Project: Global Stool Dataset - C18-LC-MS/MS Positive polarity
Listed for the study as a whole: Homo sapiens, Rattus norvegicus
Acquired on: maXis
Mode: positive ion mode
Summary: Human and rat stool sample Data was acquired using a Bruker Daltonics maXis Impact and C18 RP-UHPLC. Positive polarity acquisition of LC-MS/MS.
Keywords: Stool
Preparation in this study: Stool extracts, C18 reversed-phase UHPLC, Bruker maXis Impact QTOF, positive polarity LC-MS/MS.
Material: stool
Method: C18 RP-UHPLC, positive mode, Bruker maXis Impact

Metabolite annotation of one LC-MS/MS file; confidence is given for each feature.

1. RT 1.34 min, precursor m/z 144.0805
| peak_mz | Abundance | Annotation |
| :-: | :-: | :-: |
| 50.0413 | 57 |  |
| 72.0541 | 45 |  |
| 89.0374 | 100 | C7H5+ (loss of C3H5N) |
| 90.0452 | 46 |  |
| 91.0535 | 136 | C7H7+ (loss of C3H3N) |
| 102.0421 | 77 |  |
| 103.0426 | 47 |  |
| 103.0569 | 85 |  |
| 104.0565 | 55 |  |
| 115.0541 | 937 | C9H7+ (loss of CH3N) |
| 116.0587 | 149 |  |
| 117.0593 | 558 |  |
| 118.0616 | 243 |  |
| 126.0505 | 91 |  |
| 127.0534 | 254 | C10H7+ (loss of NH3) |
| 127.8616 | 58 |  |
| 128.0497 | 183 | C9H6N+ (loss of CH4) |
| 129.0562 | 140 | C9H7N+• |
| 131.1347 | 47 |  |
| 140.0541 | 51 |  |
| 142.0645 | 337 |  |
| 144.0802 | 999 | C10H10N+ (precursor) |
Annotation: The ion is C10H10N+. Likely class: Indoles and derivatives.

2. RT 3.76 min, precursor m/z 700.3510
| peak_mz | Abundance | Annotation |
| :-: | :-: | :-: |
| 115.0502 | 117 | C4H7N2O2+ |
| 132.0755 | 98 | C4H10N3O2+ |
| 168.0673 | 125 |  |
| 173.1245 | 100 |  |
| 183.1459 | 105 |  |
| 187.0734 | 98 |  |
| 199.1401 | 137 |  |
| 201.1205 | 274 |  |
| 229.1198 | 184 |  |
| 229.1548 | 999 |  |
| 230.1591 | 175 |  |
| 244.0971 | 152 |  |
| 267.1307 | 93 |  |
| 268.1323 | 112 |  |
| 284.1608 | 96 |  |
| 286.1388 | 228 |  |
| 343.1581 | 142 |  |
| 355.1569 | 106 |  |
| 357.1450 | 107 |  |
| 444.2103 | 140 |  |
| 472.2022 | 301 |  |
| 473.2033 | 98 |  |
Annotation: Ion C37H44F2N9O3+; neutral C37H43F2N9O3, RDBE 20; structure open.

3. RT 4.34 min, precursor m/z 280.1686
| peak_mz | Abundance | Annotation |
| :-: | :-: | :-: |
| 115.0538 | 74 | C9H7+ |
| 149.0248 | 37 |  |
| 153.0691 | 182 | C12H9+ |
| 154.0716 | 39 |  |
| 178.0774 | 56 |  |
| 190.0760 | 47 |  |
| 191.0845 | 329 | C15H11+ (loss of C4H11NO) |
| 192.0901 | 48 |  |
| 202.0768 | 50 |  |
| 203.0858 | 150 | C16H11+ (loss of C3H11NO) |
| 204.0911 | 66 |  |
| 205.1008 | 279 | C16H13+ (loss of C3H9NO) |
| 206.1050 | 88 |  |
| 215.0850 | 879 |  |
| 216.0923 | 999 | C17H12+• |
| 217.0967 | 233 |  |
| 229.1009 | 162 |  |
| 230.1057 | 45 |  |
| 231.1165 | 495 | C18H15+ (loss of CH7NO) |
| 232.1189 | 108 |  |
| 262.1581 | 94 | C19H20N+ (loss of H2O) |
| 263.1613 | 35 |  |
Annotation: The ion is C19H22NO+. Likely class: Dibenzocycloheptenes.

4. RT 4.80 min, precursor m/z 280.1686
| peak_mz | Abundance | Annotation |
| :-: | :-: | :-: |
| 115.0545 | 69 | C9H7+ |
| 133.0681 | 57 |  |
| 153.0716 | 104 |  |
| 178.0787 | 58 |  |
| 190.0765 | 86 |  |
| 191.0845 | 352 | C15H11+ (loss of C4H11NO) |
| 192.0873 | 66 |  |
| 193.1021 | 80 |  |
| 202.0802 | 82 |  |
| 203.0856 | 159 | C16H11+ (loss of C3H11NO) |
| 204.0919 | 170 | C16H12+• |
| 205.0984 | 287 |  |
| 206.1068 | 56 |  |
| 215.0853 | 691 |  |
| 216.0925 | 999 | C17H12+• |
| 217.0945 | 190 |  |
| 229.0987 | 108 |  |
| 230.1045 | 53 |  |
| 231.1149 | 463 | C18H15+ (loss of CH7NO) |
| 232.1209 | 114 |  |
| 262.1594 | 114 | C19H20N+ (loss of H2O) |
| 263.1613 | 70 |  |
Annotation: [M+H]+ of C19H21NO: E-10-Hydroxynortriptyline, CNCCC=C1c2ccccc2CC(O)c2ccccc21, or an isomer much like it. Likely class: Dibenzocycloheptenes.
Ranked candidates for C19H21NO [M+H]+: E-10-Hydroxynortriptyline, CNCCC=C1c2ccccc2CC(O)c2ccccc21 0.41; other 0.59

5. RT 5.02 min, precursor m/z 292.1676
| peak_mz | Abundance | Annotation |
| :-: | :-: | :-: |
| 178.0774 | 387 | C14H10+• |
| 179.0816 | 109 |  |
| 191.0844 | 519 | C15H11+ |
| 192.0852 | 123 |  |
| 202.0758 | 114 | C16H10+• |
| 203.0853 | 129 | C16H11+ (loss of C4H11NO) |
| 204.0904 | 302 |  |
| 205.0992 | 112 | C16H13+ (loss of C4H9NO) |
| 216.0907 | 162 |  |
| 217.0963 | 88 |  |
| 219.0801 | 151 | C16H11O+ (loss of C4H11N) |
| 219.1149 | 319 | C17H15+ (loss of C3H7NO) |
| 220.1197 | 121 |  |
| 228.0918 | 375 | C18H12+• |
| 229.0997 | 999 | C18H13+ (loss of C2H9NO) |
| 230.1007 | 288 |  |
| 231.0789 | 89 |  |
| 231.1140 | 73 |  |
| 232.0815 | 88 |  |
| 247.1078 | 111 |  |
| 274.1586 | 69 | C20H20N+ (loss of H2O) |
| 292.1684 | 196 | C20H22NO+ (precursor) |
Annotation: The ion is C20H22NO+.

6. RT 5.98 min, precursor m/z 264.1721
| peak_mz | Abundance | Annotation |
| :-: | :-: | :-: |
| 91.0543 | 109 | C7H7+ |
| 105.0688 | 258 | C8H9+ |
| 115.0545 | 160 | C9H7+ |
| 117.0683 | 192 | C9H9+ |
| 128.0597 | 128 |  |
| 129.0664 | 328 |  |
| 151.0740 | 120 |  |
| 152.0620 | 115 | C12H8+• |
| 155.0838 | 274 | C12H11+ |
| 167.0808 | 119 |  |
| 178.0753 | 311 |  |
| 179.0824 | 276 |  |
| 191.0844 | 999 | C15H11+ (loss of C4H11N) |
| 192.0920 | 250 | C15H12+• |
| 203.0853 | 258 |  |
| 204.0918 | 298 | C16H12+• |
| 205.0998 | 402 | C16H13+ (loss of C3H9N) |
| 217.0964 | 309 |  |
| 218.1070 | 477 | C17H14+• |
| 219.1118 | 123 |  |
| 231.1189 | 114 |  |
| 233.1310 | 331 | C18H17+ (loss of CH5N) |
Annotation: The ion is C19H22N+. Likely class: Dibenzocycloheptenes.

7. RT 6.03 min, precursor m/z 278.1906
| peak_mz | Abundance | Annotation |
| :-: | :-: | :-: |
| 105.0694 | 221 | C8H9+ |
| 106.0769 | 121 | C8H10+• |
| 117.0688 | 235 | C9H9+ |
| 129.0694 | 246 | C10H9+ |
| 141.0686 | 192 | C11H9+ |
| 153.0667 | 161 |  |
| 155.0850 | 411 | C12H11+ |
| 178.0776 | 340 | C14H10+• |
| 179.0838 | 569 | C14H11+ (loss of C6H13N) |
| 190.0756 | 113 | C15H10+• |
| 191.0841 | 799 | C15H11+ (loss of C5H13N) |
| 192.0872 | 411 |  |
| 203.0880 | 319 |  |
| 204.0916 | 408 | C16H12+• |
| 205.0993 | 646 | C16H13+ (loss of C4H11N) |
| 206.1031 | 130 |  |
| 217.0993 | 114 |  |
| 218.1083 | 579 | C17H14+• |
| 219.1093 | 157 |  |
| 233.1317 | 999 | C18H17+ (loss of C2H7N) |
| 234.1321 | 202 |  |
| 278.1910 | 466 | C20H24N+ (precursor) |
Annotation: The ion is C20H24N+. Likely class: Dibenzocycloheptenes.

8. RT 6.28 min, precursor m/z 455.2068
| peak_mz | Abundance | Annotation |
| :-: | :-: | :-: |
| 145.0631 | 362 | C10H9O+ |
| 151.0747 | 438 | C9H11O2+ |
| 159.0810 | 384 |  |
| 171.0807 | 674 | C12H11O+ |
| 171.1169 | 529 | C13H15+ |
| 173.0946 | 339 | C12H13O+ |
| 177.0916 | 502 |  |
| 185.0954 | 999 | C13H13O+ |
| 197.0963 | 743 | C14H13O+ |
| 199.1116 | 706 | C14H15O+ |
| 217.0837 | 368 | C13H13O3+ |
| 235.1108 | 542 | C17H15O+ |
| 245.1169 | 878 | C15H17O3+ |
| 247.0970 | 697 | C14H15O4+ |
| 249.1265 | 322 | C18H17O+ |
| 281.1164 | 445 | C18H17O3+ |
| 335.1656 | 378 |  |
| 349.1775 | 332 | C23H25O3+ |
| 353.1739 | 521 | C22H25O4+ |
| 367.1885 | 324 | C23H27O4+ (loss of C3H4O3) |
| 413.1936 | 372 | C24H29O6+ (loss of C2H2O) |
| 437.1930 | 517 | C26H29O6+ (loss of H2O) |
Annotation: The ion is C26H31O7+.

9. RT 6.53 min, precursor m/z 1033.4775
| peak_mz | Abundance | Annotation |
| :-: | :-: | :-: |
| 135.1155 | 155 | C10H15+ |
| 185.0958 | 116 | C13H13O+ |
| 245.1166 | 349 | C15H17O3+ |
| 246.1184 | 179 |  |
| 248.1376 | 128 |  |
| 249.1124 | 170 | C14H17O4+ |
| 283.1363 | 146 | C11H23O8+ |
| 297.1418 | 126 |  |
| 323.1609 | 136 | C21H23O3+ |
| 343.1559 | 116 |  |
| 351.1928 | 274 | C23H27O3+ |
| 379.1867 | 157 | C24H27O4+ |
| 397.2008 | 216 | C24H29O5+ |
| 403.1913 | 227 | C26H27O4+ |
| 411.2140 | 171 | C25H31O5+ |
| 415.2140 | 228 | C17H35O11+ |
| 421.1949 | 159 | C33H25+ |
| 439.2104 | 344 | C26H31O6+ |
| 499.2336 | 145 |  |
| 517.2414 | 999 | C28H37O9+ |
| 518.2465 | 411 |  |
| 539.2246 | 139 |  |
Annotation: The ion is C56H73O18+.

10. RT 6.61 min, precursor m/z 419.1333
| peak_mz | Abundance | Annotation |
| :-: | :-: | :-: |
| 100.9414 | 80 |  |
| 123.0438 | 78 | C7H7O2+ |
| 164.9916 | 71 |  |
| 178.9926 | 73 |  |
| 179.0192 | 96 |  |
| 230.1213 | 110 |  |
| 231.1139 | 80 |  |
| 251.1179 | 73 |  |
| 254.1126 | 71 |  |
| 269.0213 | 71 |  |
| 299.1431 | 118 |  |
| 300.1547 | 73 |  |
| 313.0962 | 74 |  |
| 346.0747 | 115 |  |
| 371.0717 | 85 |  |
| 374.0445 | 144 |  |
| 374.0566 | 85 |  |
| 389.0851 | 999 | C19H17O9+ (loss of C2H6) |
| 390.0901 | 250 |  |
| 404.1071 | 200 | C20H20O9+• |
| 405.1210 | 99 |  |
| 419.1326 | 306 | C21H23O9+ (precursor) |
Annotation: Ion C21H23O9+, likely [M+H]+ of C21H22O9; structure open. Likely class: Flavonoids.
Ranked candidates for C21H22O9 [M+H]+: Natsudaidain, COc1ccc(-c2oc3c(OC)c(OC)c(OC)c(OC)c3c(=O)c2O)cc1OC 0.07; 3'-Hydroxy-5,6,7,8,4',5'-hexamethoxyflavone, COc1cc(-c2cc(=O)c3c(OC)c(OC)c(OC)c(OC)c3o2)cc(O)c1OC 0.04; 8-Hydroxy-3,5,7,3',4',5'-hexamethoxyflavone, COc1cc(-c2oc3c(O)c(OC)cc(OC)c3c(=O)c2OC)cc(OC)c1OC 0.03; other 0.86

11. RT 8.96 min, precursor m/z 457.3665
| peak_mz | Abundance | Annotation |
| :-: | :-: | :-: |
| 95.0875 | 511 |  |
| 107.0842 | 387 | C8H11+ |
| 121.1014 | 631 | C9H13+ |
| 133.0994 | 540 |  |
| 135.1159 | 999 | C10H15+ |
| 145.1027 | 400 |  |
| 149.1306 | 472 |  |
| 159.1164 | 705 | C12H15+ |
| 161.1316 | 536 | C12H17+ |
| 163.1500 | 486 |  |
| 171.1165 | 493 | C13H15+ |
| 177.1642 | 409 | C13H21+ |
| 189.1637 | 439 | C14H21+ |
| 195.1752 | 423 |  |
| 203.1807 | 366 |  |
| 213.1628 | 414 | C16H21+ |
| 231.1718 | 369 | C16H23O+ |
| 233.1902 | 366 | C16H25O+ |
| 245.1877 | 500 | C17H25O+ |
| 263.1968 | 468 |  |
| 421.3528 | 560 |  |
| 439.3543 | 384 | C30H47O2+ (loss of H2O) |
Annotation: The ion is C30H49O3+.

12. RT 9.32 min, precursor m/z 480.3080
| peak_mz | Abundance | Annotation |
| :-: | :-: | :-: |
| 97.1014 | 87 | C7H13+ |
| 98.9867 | 89 |  |
| 104.1074 | 959 | C5H14NO+ |
| 109.1053 | 116 |  |
| 124.9989 | 232 | C2H6O4P+ |
| 135.1186 | 175 |  |
| 165.0901 | 232 | C10H13O2+ |
| 166.0615 | 167 | C5H13NO3P+ |
| 184.0718 | 999 | C5H15NO4P+ |
| 205.9031 | 84 |  |
| 215.1791 | 116 | C16H23+ |
| 231.1414 | 146 |  |
| 265.1554 | 103 | C12H26O4P+ |
| 265.2470 | 108 |  |
| 277.2178 | 91 |  |
| 286.1003 | 104 |  |
| 308.2882 | 301 |  |
| 339.2875 | 617 | C21H39O3+ |
| 340.2954 | 242 |  |
| 421.2177 | 114 |  |
| 424.1459 | 135 |  |
| 425.3348 | 84 |  |
Annotation: The ion is C23H47NO7P+. Likely class: Glycerophospholipids.
